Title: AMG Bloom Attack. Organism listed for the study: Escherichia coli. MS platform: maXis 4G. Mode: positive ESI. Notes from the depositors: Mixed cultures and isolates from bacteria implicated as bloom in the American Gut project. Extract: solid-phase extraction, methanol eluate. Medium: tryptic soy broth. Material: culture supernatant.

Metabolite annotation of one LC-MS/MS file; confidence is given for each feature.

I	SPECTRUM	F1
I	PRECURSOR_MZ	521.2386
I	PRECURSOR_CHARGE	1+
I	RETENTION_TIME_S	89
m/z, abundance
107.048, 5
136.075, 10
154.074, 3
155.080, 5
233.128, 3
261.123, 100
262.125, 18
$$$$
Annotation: Composition C28H33N4O6+; not identified further. Likely class: Carboxylic acids and derivatives.
Peak formulas, by exact mass: m/z 107.048 C7H7O+; m/z 136.075 C8H10NO+; m/z 155.080 C7H11N2O2+; m/z 261.123 C14H17N2O3+

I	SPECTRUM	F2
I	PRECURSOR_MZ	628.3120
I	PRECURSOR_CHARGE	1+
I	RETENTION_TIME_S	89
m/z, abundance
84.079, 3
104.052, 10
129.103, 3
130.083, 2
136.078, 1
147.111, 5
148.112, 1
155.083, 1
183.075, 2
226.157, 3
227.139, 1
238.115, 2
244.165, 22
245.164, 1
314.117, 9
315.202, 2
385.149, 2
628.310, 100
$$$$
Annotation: C27H46N7O8S+; most likely C27H45N7O8S as [M+H]+. No structure assigned. Likely class: Polypeptides.
Possible structures for C27H45N7O8S [M+H]+ (probability): 20% CSCCC(NC(=O)C(C)NC(=O)C1CCC(=O)N1)C(=O)NC(C)C(=O)N1CCCC1C(=O)NC(CCCCN)C(=O)O (in silico); 80% none of these
Peak formulas, by exact mass: m/z 84.079 C5H10N+; m/z 104.052 C4H10NS+; m/z 129.103 C6H13N2O+; m/z 136.078 C5H14NOS+; m/z 226.157 C16H20N+; m/z 227.139 C11H19N2O3+; m/z 238.115 C6H16N5O5+; m/z 244.165 C11H22N3O3+; m/z 245.164 C15H21N2O+; m/z 315.202 C14H27N4O4+; m/z 628.310 precursor

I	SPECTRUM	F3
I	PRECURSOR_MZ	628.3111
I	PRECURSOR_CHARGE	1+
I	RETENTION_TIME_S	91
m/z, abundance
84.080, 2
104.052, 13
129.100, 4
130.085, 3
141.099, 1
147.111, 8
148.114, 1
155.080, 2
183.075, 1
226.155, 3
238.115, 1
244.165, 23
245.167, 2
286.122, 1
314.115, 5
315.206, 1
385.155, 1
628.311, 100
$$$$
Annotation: C27H46N7O8S+; most likely C27H45N7O8S as [M+H]+. No structure assigned. Likely class: Polypeptides.
Possible structures for C27H45N7O8S [M+H]+ (probability): 20% CSCCC(NC(=O)C(C)NC(=O)C1CCC(=O)N1)C(=O)NC(C)C(=O)N1CCCC1C(=O)NC(CCCCN)C(=O)O (in silico); 80% none of these
Peak formulas, by exact mass: m/z 84.080 C5H10N+; m/z 104.052 C4H10NS+; m/z 130.085 C6H12NO2+; m/z 155.080 C7H11N2O2+; m/z 183.075 C8H11N2O3+; m/z 226.155 C11H20N3O2+; m/z 238.115 C6H16N5O5+; m/z 244.165 C11H22N3O3+; m/z 315.206 C19H27N2O2+; m/z 385.155 C16H25N4O5S+; m/z 628.311 precursor

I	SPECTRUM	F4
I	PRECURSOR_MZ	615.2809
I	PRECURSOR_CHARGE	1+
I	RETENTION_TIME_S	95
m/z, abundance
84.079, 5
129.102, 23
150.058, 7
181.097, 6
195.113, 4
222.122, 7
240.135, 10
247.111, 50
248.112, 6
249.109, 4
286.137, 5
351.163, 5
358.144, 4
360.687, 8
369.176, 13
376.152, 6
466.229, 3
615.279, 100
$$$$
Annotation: C26H43N6O9S+; most likely C26H42N6O9S as [M+H]+. No structure assigned. Likely class: Polypeptides.
Possible structures for C26H42N6O9S [M+H]+ (probability): 23% CSCCC(NC(=O)C1CCCN1C(=O)C(CCC(=O)O)NC(=O)C(CCCCN)NC(=O)C1CCC(=O)N1)C(=O)O (in silico); 77% none of these
Peak formulas, by exact mass: m/z 84.079 C5H10N+; m/z 129.102 C6H13N2O+; m/z 150.058 C5H12NO2S+; m/z 181.097 C9H13N2O2+; m/z 195.113 C10H15N2O2+; m/z 222.122 C11H16N3O2+; m/z 615.279 precursor

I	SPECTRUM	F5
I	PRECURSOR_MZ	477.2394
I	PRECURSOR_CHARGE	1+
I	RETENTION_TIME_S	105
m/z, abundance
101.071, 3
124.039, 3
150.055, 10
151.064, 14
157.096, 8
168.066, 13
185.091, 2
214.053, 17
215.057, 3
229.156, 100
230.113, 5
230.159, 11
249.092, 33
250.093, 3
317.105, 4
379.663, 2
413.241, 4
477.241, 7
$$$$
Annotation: C20H37N4O7S+; most likely C20H36N4O7S as [M+H]+. No structure assigned. Likely class: Polypeptides.
Possible structures for C20H36N4O7S [M+H]+ (probability): 8% CCC(C)C(NC(=O)C1CCCN1C(=O)C(CCS(C)=O)NC(=O)C(N)C(C)O)C(=O)O (in silico); 3% CC(C)CC(NC(=O)C1CCCN1C(=O)C(CCS(C)=O)NC(=O)C(N)C(C)O)C(=O)O (in silico); 89% none of these
Peak formulas, by exact mass: m/z 150.055 C8H8NO2+; m/z 157.096 C7H13N2O2+; m/z 168.066 C8H10NO3+; m/z 214.053 C9H12NO3S+; m/z 229.156 C11H21N2O3+; m/z 230.113 C9H16N3O4+; m/z 477.241 precursor

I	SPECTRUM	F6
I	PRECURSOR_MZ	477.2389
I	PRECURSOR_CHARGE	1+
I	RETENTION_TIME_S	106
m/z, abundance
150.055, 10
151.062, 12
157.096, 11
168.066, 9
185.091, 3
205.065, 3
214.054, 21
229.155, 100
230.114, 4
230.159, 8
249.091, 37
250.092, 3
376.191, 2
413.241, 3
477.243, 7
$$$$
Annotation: C20H37N4O7S+; most likely C20H36N4O7S as [M+H]+. No structure assigned. Likely class: Polypeptides.
Possible structures for C20H36N4O7S [M+H]+ (probability): 8% CCC(C)C(NC(=O)C1CCCN1C(=O)C(CCS(C)=O)NC(=O)C(N)C(C)O)C(=O)O (in silico); 3% CC(C)CC(NC(=O)C1CCCN1C(=O)C(CCS(C)=O)NC(=O)C(N)C(C)O)C(=O)O (in silico); 89% none of these
Peak formulas, by exact mass: m/z 150.055 C8H8NO2+; m/z 151.062 C6H7N4O+; m/z 157.096 C7H13N2O2+; m/z 168.066 C8H10NO3+; m/z 214.054 C9H12NO3S+; m/z 229.155 C11H21N2O3+

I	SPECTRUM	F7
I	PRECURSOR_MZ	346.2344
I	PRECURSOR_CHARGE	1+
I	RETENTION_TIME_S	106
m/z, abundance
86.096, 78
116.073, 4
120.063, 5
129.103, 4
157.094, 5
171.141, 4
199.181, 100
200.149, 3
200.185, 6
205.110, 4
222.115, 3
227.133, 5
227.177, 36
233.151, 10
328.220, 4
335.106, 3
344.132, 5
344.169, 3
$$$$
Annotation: C16H32N3O5+; most likely C16H31N3O5 as [M+H]+. No structure assigned. Likely class: Polypeptides.
Peak formulas, by exact mass: m/z 86.096 C5H12N+; m/z 199.181 C11H23N2O+; m/z 227.177 C12H23N2O2+; m/z 328.220 C16H30N3O4+

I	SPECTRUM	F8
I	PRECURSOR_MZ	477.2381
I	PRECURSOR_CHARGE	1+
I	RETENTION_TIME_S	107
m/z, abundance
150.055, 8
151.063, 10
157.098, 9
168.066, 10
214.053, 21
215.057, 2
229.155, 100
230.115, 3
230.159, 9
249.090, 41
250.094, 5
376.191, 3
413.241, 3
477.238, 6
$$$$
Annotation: C20H37N4O7S+; most likely C20H36N4O7S as [M+H]+. No structure assigned. Likely class: Polypeptides.
Possible structures for C20H36N4O7S [M+H]+ (probability): 8% CCC(C)C(NC(=O)C1CCCN1C(=O)C(CCS(C)=O)NC(=O)C(N)C(C)O)C(=O)O (in silico); 3% CC(C)CC(NC(=O)C1CCCN1C(=O)C(CCS(C)=O)NC(=O)C(N)C(C)O)C(=O)O (in silico); 89% none of these
Peak formulas, by exact mass: m/z 150.055 C8H8NO2+; m/z 157.098 C7H13N2O2+; m/z 168.066 C8H10NO3+; m/z 214.053 C9H12NO3S+; m/z 229.155 C11H21N2O3+; m/z 477.238 precursor

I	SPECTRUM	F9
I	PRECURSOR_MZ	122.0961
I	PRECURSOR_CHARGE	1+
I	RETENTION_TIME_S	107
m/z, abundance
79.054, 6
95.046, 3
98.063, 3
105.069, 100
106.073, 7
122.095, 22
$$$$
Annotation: Composition C8H12N+; not identified further. Likely class: Benzene and substituted derivatives.
Peak formulas, by exact mass: m/z 79.054 C6H7+; m/z 105.069 C8H9+; m/z 122.095 precursor

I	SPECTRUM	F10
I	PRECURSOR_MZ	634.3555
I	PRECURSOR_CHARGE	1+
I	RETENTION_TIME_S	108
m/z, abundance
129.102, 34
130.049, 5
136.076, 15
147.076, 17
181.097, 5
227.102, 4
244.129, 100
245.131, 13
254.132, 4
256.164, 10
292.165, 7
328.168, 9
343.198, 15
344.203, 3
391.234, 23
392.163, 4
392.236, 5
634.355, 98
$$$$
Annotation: C30H48N7O8+; most likely C30H47N7O8 as [M+H]+. No structure assigned. Likely class: Carboxylic acids and derivatives.
Possible structures for C30H47N7O8 [M+H]+ (probability): 21% CC(C)C(NC(=O)C(CCCCN)NC(=O)C(N)Cc1ccc(O)cc1)C(=O)N1CCCC1C(=O)NC(CCC(N)=O)C(=O)O (in silico); 4% CC(C)C(NC(=O)C(Cc1ccc(O)cc1)NC(=O)C(N)CCCCN)C(=O)N1CCCC1C(=O)NC(CCC(N)=O)C(=O)O (in silico); 75% none of these
Peak formulas, by exact mass: m/z 129.102 C6H13N2O+; m/z 130.049 C5H8NO3+; m/z 136.076 C8H10NO+; m/z 147.076 C5H11N2O3+; m/z 181.097 C9H13N2O2+; m/z 256.164 C12H22N3O3+; m/z 292.165 C15H22N3O3+; m/z 634.355 precursor

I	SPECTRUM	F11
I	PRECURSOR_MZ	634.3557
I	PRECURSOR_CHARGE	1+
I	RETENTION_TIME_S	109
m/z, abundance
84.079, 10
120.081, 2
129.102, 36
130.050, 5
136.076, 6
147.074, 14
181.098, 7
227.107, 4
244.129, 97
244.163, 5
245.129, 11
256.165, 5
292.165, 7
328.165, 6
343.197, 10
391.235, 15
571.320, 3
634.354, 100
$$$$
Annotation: C30H48N7O8+; most likely C30H47N7O8 as [M+H]+. No structure assigned. Likely class: Carboxylic acids and derivatives.
Possible structures for C30H47N7O8 [M+H]+ (probability): 21% CC(C)C(NC(=O)C(CCCCN)NC(=O)C(N)Cc1ccc(O)cc1)C(=O)N1CCCC1C(=O)NC(CCC(N)=O)C(=O)O (in silico); 4% CC(C)C(NC(=O)C(Cc1ccc(O)cc1)NC(=O)C(N)CCCCN)C(=O)N1CCCC1C(=O)NC(CCC(N)=O)C(=O)O (in silico); 75% none of these
Peak formulas, by exact mass: m/z 84.079 C5H10N+; m/z 129.102 C6H13N2O+; m/z 130.050 C5H8NO3+; m/z 136.076 C8H10NO+; m/z 181.098 C9H13N2O2+; m/z 245.129 C14H17N2O2+; m/z 256.165 C12H22N3O3+; m/z 292.165 C15H22N3O3+; m/z 343.197 C15H27N4O5+; m/z 634.354 precursor

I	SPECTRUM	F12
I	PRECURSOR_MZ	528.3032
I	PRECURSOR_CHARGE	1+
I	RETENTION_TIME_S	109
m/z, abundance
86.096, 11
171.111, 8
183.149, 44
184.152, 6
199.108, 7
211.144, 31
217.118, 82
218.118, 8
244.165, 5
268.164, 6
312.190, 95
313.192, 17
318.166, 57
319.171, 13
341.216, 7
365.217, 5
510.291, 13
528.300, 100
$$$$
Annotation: C24H42N5O8+; most likely C24H41N5O8 as [M+H]+. No structure assigned. Likely class: Polypeptides.
Possible structures for C24H41N5O8 [M+H]+ (probability): 13% CC(C)CC(NC(=O)C1CCCN1)C(=O)NC(C(=O)N1CCCC1C(=O)NC(C(=O)O)C(C)O)C(C)O (in silico); 5% CCC(C)C(NC(=O)C1CCCN1)C(=O)NC(C(=O)N1CCCC1C(=O)NC(C(=O)O)C(C)O)C(C)O (in silico); 82% none of these
Peak formulas, by exact mass: m/z 86.096 C5H12N+; m/z 183.149 C10H19N2O+; m/z 199.108 C9H15N2O3+; m/z 211.144 C11H19N2O2+; m/z 217.118 C9H17N2O4+; m/z 218.118 C13H16NO2+; m/z 244.165 C11H22N3O3+; m/z 268.164 C13H22N3O3+; m/z 510.291 C24H40N5O7+; m/z 528.300 precursor

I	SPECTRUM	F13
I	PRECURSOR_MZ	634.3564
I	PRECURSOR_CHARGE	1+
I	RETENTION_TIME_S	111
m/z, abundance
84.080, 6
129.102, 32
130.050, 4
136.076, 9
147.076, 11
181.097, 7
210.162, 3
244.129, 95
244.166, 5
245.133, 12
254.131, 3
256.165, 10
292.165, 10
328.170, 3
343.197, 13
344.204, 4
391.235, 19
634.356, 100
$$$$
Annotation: C30H48N7O8+; most likely C30H47N7O8 as [M+H]+. No structure assigned. Likely class: Carboxylic acids and derivatives.
Possible structures for C30H47N7O8 [M+H]+ (probability): 21% CC(C)C(NC(=O)C(CCCCN)NC(=O)C(N)Cc1ccc(O)cc1)C(=O)N1CCCC1C(=O)NC(CCC(N)=O)C(=O)O (in silico); 4% CC(C)C(NC(=O)C(Cc1ccc(O)cc1)NC(=O)C(N)CCCCN)C(=O)N1CCCC1C(=O)NC(CCC(N)=O)C(=O)O (in silico); 75% none of these
Peak formulas, by exact mass: m/z 84.080 C5H10N+; m/z 129.102 C6H13N2O+; m/z 130.050 C5H8NO3+; m/z 136.076 C8H10NO+; m/z 147.076 C5H11N2O3+; m/z 181.097 C9H13N2O2+; m/z 244.166 C11H22N3O3+; m/z 256.165 C12H22N3O3+; m/z 292.165 C15H22N3O3+; m/z 343.197 C15H27N4O5+; m/z 634.356 precursor

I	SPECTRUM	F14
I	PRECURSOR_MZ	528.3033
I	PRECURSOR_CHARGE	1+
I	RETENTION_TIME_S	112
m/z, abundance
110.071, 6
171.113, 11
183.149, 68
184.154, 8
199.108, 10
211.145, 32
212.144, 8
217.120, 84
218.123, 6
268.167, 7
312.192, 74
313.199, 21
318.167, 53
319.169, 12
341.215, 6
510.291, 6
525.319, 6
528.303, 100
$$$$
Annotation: C24H42N5O8+; most likely C24H41N5O8 as [M+H]+. No structure assigned. Likely class: Polypeptides.
Possible structures for C24H41N5O8 [M+H]+ (probability): 13% CC(C)CC(NC(=O)C1CCCN1)C(=O)NC(C(=O)N1CCCC1C(=O)NC(C(=O)O)C(C)O)C(C)O (in silico); 5% CCC(C)C(NC(=O)C1CCCN1)C(=O)NC(C(=O)N1CCCC1C(=O)NC(C(=O)O)C(C)O)C(C)O (in silico); 82% none of these
Peak formulas, by exact mass: m/z 110.071 C5H8N3+; m/z 171.113 C8H15N2O2+; m/z 183.149 C10H19N2O+; m/z 199.108 C9H15N2O3+; m/z 211.145 C11H19N2O2+; m/z 212.144 C15H18N+; m/z 312.192 C15H26N3O4+; m/z 510.291 C24H40N5O7+; m/z 528.303 precursor

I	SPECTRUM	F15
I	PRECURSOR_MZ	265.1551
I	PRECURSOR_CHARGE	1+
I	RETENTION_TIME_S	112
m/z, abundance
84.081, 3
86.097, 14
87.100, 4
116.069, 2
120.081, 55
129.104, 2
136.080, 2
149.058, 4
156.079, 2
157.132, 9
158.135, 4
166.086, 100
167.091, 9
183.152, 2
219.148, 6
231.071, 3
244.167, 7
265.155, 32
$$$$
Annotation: C14H21N2O3+; most likely C14H20N2O3 as [M+H]+. No structure assigned. Likely class: Carboxylic acids and derivatives.
Possible structures for C14H20N2O3 [M+H]+ (probability): 30% Valylphenylalanine, CC(C)C(N)C(=O)NC(Cc1ccccc1)C(=O)O; 70% none of these
Peak formulas, by exact mass: m/z 86.097 C5H12N+; m/z 120.081 C8H10N+; m/z 157.132 C8H17N2O+; m/z 166.086 C9H12NO2+; m/z 219.148 C13H19N2O+; m/z 265.155 precursor

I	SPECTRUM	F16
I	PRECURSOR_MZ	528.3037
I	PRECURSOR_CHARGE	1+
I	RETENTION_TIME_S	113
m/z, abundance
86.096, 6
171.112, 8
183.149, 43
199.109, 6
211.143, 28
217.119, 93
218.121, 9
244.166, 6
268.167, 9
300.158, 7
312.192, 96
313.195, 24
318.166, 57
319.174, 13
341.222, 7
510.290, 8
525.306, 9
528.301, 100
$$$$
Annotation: C24H42N5O8+; most likely C24H41N5O8 as [M+H]+. No structure assigned. Likely class: Polypeptides.
Possible structures for C24H41N5O8 [M+H]+ (probability): 8% CCC(C)C(NC(=O)C1CCCN1)C(=O)NC(C(=O)N1CCCC1C(=O)NC(C(=O)O)C(C)O)C(C)O (in silico); 5% CC(C)CC(NC(=O)C1CCCN1)C(=O)NC(C(=O)N1CCCC1C(=O)NC(C(=O)O)C(C)O)C(C)O (in silico); 87% none of these
Peak formulas, by exact mass: m/z 86.096 C5H12N+; m/z 171.112 C8H15N2O2+; m/z 183.149 C10H19N2O+; m/z 211.143 C11H19N2O2+; m/z 217.119 C9H17N2O4+; m/z 244.166 C11H22N3O3+; m/z 300.158 C13H22N3O5+; m/z 312.192 C15H26N3O4+; m/z 341.222 C21H29N2O2+; m/z 510.290 C24H40N5O7+

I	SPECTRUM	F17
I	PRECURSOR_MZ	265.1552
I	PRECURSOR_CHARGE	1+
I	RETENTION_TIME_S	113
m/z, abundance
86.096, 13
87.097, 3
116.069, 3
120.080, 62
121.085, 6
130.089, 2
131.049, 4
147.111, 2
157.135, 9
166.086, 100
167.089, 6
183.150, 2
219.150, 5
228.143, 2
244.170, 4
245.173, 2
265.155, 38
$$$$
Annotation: C14H21N2O3+; most likely C14H20N2O3 as [M+H]+. No structure assigned. Likely class: Carboxylic acids and derivatives.
Possible structures for C14H20N2O3 [M+H]+ (probability): 30% Valylphenylalanine, CC(C)C(N)C(=O)NC(Cc1ccccc1)C(=O)O; 70% none of these
Peak formulas, by exact mass: m/z 86.096 C5H12N+; m/z 120.080 C8H10N+; m/z 157.135 C8H17N2O+; m/z 166.086 C9H12NO2+; m/z 219.150 C13H19N2O+; m/z 265.155 precursor

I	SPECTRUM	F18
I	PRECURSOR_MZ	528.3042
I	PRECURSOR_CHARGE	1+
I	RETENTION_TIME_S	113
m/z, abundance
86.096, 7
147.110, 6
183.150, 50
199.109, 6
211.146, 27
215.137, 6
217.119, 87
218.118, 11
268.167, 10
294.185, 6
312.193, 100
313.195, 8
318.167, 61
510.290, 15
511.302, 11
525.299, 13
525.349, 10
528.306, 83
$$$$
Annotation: C24H42N5O8+; most likely C24H41N5O8 as [M+H]+. No structure assigned. Likely class: Polypeptides.
Possible structures for C24H41N5O8 [M+H]+ (probability): 13% CC(C)CC(NC(=O)C1CCCN1)C(=O)NC(C(=O)N1CCCC1C(=O)NC(C(=O)O)C(C)O)C(C)O (in silico); 5% CCC(C)C(NC(=O)C1CCCN1)C(=O)NC(C(=O)N1CCCC1C(=O)NC(C(=O)O)C(C)O)C(C)O (in silico); 82% none of these
Peak formulas, by exact mass: m/z 86.096 C5H12N+; m/z 183.150 C10H19N2O+; m/z 217.119 C9H17N2O4+; m/z 218.118 C13H16NO2+; m/z 312.193 C15H26N3O4+; m/z 510.290 C24H40N5O7+; m/z 528.306 precursor

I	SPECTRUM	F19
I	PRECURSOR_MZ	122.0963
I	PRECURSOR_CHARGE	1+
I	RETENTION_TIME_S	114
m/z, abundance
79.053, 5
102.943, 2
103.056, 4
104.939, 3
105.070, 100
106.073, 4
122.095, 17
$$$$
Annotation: Composition C8H12N+; not identified further. Likely class: Benzene and substituted derivatives.
Peak formulas, by exact mass: m/z 79.053 C6H7+; m/z 105.070 C8H9+; m/z 122.095 precursor

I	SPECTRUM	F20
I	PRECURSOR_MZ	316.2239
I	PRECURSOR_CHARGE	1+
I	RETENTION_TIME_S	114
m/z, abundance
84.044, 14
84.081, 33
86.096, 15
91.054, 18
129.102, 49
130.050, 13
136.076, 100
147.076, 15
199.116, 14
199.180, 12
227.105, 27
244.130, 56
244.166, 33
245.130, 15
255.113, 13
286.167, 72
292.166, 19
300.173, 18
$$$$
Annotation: C15H30N3O4+; most likely C15H29N3O4 as [M+H]+. No structure assigned.
Peak formulas, by exact mass: m/z 84.044 C4H6NO+; m/z 84.081 C5H10N+; m/z 86.096 C5H12N+; m/z 91.054 C7H7+; m/z 129.102 C6H13N2O+; m/z 130.050 C5H8NO3+; m/z 136.076 C8H10NO+; m/z 147.076 C5H11N2O3+; m/z 199.180 C11H23N2O+; m/z 244.130 C10H18N3O4+; m/z 244.166 C11H22N3O3+

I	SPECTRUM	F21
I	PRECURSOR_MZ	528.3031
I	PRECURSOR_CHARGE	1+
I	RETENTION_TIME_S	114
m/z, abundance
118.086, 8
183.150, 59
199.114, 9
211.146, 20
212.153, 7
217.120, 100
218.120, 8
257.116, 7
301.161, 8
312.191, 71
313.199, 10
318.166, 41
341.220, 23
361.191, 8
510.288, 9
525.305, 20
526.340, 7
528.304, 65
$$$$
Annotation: C24H42N5O8+; most likely C24H41N5O8 as [M+H]+. No structure assigned. Likely class: Polypeptides.
Possible structures for C24H41N5O8 [M+H]+ (probability): 8% CCC(C)C(NC(=O)C1CCCN1)C(=O)NC(C(=O)N1CCCC1C(=O)NC(C(=O)O)C(C)O)C(C)O (in silico); 5% CC(C)CC(NC(=O)C1CCCN1)C(=O)NC(C(=O)N1CCCC1C(=O)NC(C(=O)O)C(C)O)C(C)O (in silico); 87% none of these
Peak formulas, by exact mass: m/z 118.086 C5H12NO2+; m/z 183.150 C10H19N2O+; m/z 211.146 C16H19+; m/z 257.116 C16H17O3+; m/z 312.191 C15H26N3O4+; m/z 318.166 C13H24N3O6+; m/z 510.288 C24H40N5O7+; m/z 528.304 precursor

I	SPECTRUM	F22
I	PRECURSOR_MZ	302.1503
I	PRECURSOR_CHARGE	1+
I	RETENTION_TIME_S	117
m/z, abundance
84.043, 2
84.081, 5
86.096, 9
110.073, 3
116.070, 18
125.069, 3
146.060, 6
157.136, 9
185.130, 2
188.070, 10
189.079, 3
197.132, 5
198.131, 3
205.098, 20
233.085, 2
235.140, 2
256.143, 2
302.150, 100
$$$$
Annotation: C16H20N3O3+; most likely C16H19N3O3 as [M+H]+. No structure assigned. Likely class: Carboxylic acids and derivatives.
Possible structures for C16H19N3O3 [M+H]+ (probability): 47% prolyltryptophan, O=C(O)C(Cc1c[nH]c2ccccc12)NC(=O)C1CCCN1; 6% trp-pro, NC(Cc1c[nH]c2ccccc12)C(=O)N1CCCC1C(=O)O; 47% none of these
Peak formulas, by exact mass: m/z 84.043 C4H6NO+; m/z 84.081 C5H10N+; m/z 86.096 C5H12N+; m/z 116.070 C5H10NO2+; m/z 125.069 C6H9N2O+; m/z 146.060 C9H8NO+; m/z 188.070 C11H10NO2+; m/z 197.132 C15H17+; m/z 205.098 C11H13N2O2+; m/z 256.143 C15H18N3O+; m/z 302.150 precursor

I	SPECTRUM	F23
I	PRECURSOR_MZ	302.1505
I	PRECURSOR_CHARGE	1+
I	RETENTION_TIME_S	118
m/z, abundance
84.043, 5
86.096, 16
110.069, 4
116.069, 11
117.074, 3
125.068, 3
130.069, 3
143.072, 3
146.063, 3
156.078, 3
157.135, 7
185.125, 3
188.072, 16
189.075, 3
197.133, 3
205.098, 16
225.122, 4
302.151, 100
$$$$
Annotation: C16H20N3O3+; most likely C16H19N3O3 as [M+H]+. No structure assigned. Likely class: Carboxylic acids and derivatives.
Possible structures for C16H19N3O3 [M+H]+ (probability): 47% prolyltryptophan, O=C(O)C(Cc1c[nH]c2ccccc12)NC(=O)C1CCCN1; 6% trp-pro, NC(Cc1c[nH]c2ccccc12)C(=O)N1CCCC1C(=O)O; 47% none of these
Peak formulas, by exact mass: m/z 84.043 C4H6NO+; m/z 86.096 C5H12N+; m/z 116.069 C5H10NO2+; m/z 188.072 C11H10NO2+; m/z 197.133 C15H17+; m/z 205.098 C11H13N2O2+; m/z 225.122 C11H17N2O3+

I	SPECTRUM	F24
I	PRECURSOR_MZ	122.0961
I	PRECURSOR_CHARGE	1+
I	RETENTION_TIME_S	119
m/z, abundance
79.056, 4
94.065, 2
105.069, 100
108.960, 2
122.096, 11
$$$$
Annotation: Composition C8H12N+; not identified further. Likely class: Benzene and substituted derivatives.
Peak formulas, by exact mass: m/z 105.069 C8H9+; m/z 122.096 precursor

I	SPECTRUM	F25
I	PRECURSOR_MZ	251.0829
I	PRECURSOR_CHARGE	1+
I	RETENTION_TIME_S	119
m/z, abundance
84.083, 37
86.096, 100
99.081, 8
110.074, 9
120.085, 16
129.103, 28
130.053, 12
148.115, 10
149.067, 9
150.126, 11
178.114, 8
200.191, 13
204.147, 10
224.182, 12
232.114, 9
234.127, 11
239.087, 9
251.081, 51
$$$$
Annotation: C10H16N2NaO2S+; most likely C10H16N2O2S as [M+Na]+. No structure assigned. Likely class: Carboxylic acids and derivatives. Another ion of the same compound would help confirm this.
Peak formulas, by exact mass: m/z 86.096 C5H12N+; m/z 99.081 C6H11O+; m/z 120.085 C5H14NS+; m/z 129.103 C6H13N2O+; m/z 149.067 C6H10N2NaO+; m/z 150.126 C10H16N+; m/z 251.081 precursor

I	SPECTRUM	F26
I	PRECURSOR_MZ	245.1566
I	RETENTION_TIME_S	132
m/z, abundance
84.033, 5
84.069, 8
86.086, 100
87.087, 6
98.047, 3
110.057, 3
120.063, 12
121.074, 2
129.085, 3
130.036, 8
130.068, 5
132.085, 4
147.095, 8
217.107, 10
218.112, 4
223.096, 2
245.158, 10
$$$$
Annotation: No confident match or formula.

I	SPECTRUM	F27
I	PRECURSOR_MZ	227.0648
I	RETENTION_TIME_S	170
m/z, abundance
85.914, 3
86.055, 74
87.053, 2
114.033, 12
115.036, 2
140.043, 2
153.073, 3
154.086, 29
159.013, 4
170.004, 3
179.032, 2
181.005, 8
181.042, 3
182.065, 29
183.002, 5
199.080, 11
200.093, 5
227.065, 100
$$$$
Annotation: Unassigned.

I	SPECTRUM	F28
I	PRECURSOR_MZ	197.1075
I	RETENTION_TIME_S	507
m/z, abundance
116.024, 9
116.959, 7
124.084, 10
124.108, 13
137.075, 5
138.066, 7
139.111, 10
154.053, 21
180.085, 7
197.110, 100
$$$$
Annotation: No confident match or formula.

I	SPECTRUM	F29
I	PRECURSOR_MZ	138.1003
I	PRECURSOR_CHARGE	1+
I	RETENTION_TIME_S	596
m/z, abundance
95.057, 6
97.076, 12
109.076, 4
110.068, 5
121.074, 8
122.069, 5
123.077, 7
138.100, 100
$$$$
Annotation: C5H13N3Na+; most likely C5H13N3 as [M+Na]+. No structure assigned.
Peak formulas, by exact mass: m/z 95.057 C3H8N2Na+; m/z 97.076 C5H9N2+; m/z 110.068 C3H9N3Na+; m/z 121.074 C5H10N2Na+; m/z 122.069 C4H9N3Na+; m/z 138.100 precursor
